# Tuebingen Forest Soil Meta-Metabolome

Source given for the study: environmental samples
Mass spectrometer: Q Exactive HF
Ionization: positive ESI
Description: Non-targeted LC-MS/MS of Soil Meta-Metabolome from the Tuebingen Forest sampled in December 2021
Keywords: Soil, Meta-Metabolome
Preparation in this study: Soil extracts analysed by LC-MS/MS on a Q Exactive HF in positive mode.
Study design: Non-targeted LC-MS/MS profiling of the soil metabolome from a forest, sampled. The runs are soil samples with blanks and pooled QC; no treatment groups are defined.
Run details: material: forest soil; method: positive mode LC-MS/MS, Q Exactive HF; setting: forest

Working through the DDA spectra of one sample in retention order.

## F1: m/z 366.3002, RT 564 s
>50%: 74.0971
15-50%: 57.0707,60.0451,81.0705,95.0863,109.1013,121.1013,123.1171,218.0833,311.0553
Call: The ion is C22H40NO3+. Estimated probability 0.99.
Peak assignments: 57.0707 C4H9+; 60.0451 C2H6NO+; 74.0971 C4H12N+; 81.0705 C6H9+; 95.0863 C7H11+; 109.1013 C8H13+; 123.1171 C9H15+

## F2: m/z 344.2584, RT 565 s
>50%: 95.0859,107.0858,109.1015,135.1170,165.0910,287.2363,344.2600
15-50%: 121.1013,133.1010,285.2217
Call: The ion is C22H34NO2+. Estimated probability 0.92.
Peak assignments: 95.0859 C7H11+; 107.0858 C8H11+; 109.1015 C8H13+; 135.1170 C10H15+; 165.0910 C10H13O2+; 285.2217 C20H29O+ loss of C2H5NO; 344.2600 C22H34NO2+ (precursor)

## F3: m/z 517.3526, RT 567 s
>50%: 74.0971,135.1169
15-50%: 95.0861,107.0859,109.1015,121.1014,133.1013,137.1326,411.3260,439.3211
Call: C31H49O6+; most likely C31H48O6 as [M+H]+. No structure assigned. Estimated probability 0.94.
Peak assignments: 95.0861 C7H11+; 107.0859 C8H11+; 109.1015 C8H13+; 135.1169 C10H15+; 137.1326 C10H17+; 411.3260 C28H43O2+; 439.3211 C29H43O3+ loss of C2H6O3

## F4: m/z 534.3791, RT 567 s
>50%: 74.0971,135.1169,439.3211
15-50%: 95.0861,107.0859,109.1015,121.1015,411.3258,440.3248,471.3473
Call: The ion is C31H52NO6+. Estimated probability 1.00.
Peak assignments: 95.0861 C7H11+; 107.0859 C8H11+; 109.1015 C8H13+; 135.1169 C10H15+; 411.3258 C28H43O2+; 439.3211 C29H43O3+ loss of C2H9NO3; 471.3473 C30H47O4+ loss of CH5NO2

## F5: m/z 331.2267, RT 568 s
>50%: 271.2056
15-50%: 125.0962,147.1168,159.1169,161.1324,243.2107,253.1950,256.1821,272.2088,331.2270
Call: The ion is C21H31O3+. Estimated probability 1.00.
Peak assignments: 125.0962 C8H13O+; 147.1168 C11H15+; 159.1169 C12H15+; 161.1324 C12H17+; 243.2107 C18H27+ loss of C3H4O3; 253.1950 C19H25+ loss of C2H6O3; 256.1821 C18H24O+•; 271.2056 C19H27O+ loss of C2H4O2; 331.2270 C21H31O3+ (precursor)

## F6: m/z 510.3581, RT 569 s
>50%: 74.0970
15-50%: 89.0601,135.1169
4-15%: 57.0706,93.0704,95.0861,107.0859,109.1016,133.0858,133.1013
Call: The ion is C32H48NO4+. This ion alone may not settle the call. Estimated probability 0.95.
Peak assignments: 57.0706 C4H9+; 74.0970 C4H12N+; 93.0704 C7H9+; 95.0861 C7H11+; 107.0859 C8H11+; 109.1016 C8H13+; 135.1169 C10H15+

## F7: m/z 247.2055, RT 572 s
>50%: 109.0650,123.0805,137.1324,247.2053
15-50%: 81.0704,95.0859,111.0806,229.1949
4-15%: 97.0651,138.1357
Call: The ion is C17H27O+. Estimated probability 1.00.
Peak assignments: 81.0704 C6H9+; 95.0859 C7H11+; 97.0651 C6H9O+; 109.0650 C7H9O+; 111.0806 C7H11O+; 123.0805 C8H11O+; 137.1324 C10H17+; 229.1949 C17H25+ loss of H2O; 247.2053 C17H27O+ (precursor)

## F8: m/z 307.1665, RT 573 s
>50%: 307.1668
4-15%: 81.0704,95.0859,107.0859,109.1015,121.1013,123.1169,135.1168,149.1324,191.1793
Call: The ion is C19H24NaO2+. This ion alone may not settle the call. Estimated probability 0.97.
Peak assignments: 81.0704 C6H9+; 95.0859 C7H11+; 107.0859 C8H11+; 109.1015 C8H13+; 123.1169 C9H15+; 135.1168 C10H15+; 149.1324 C11H17+; 307.1668 C19H24NaO2+ (precursor)
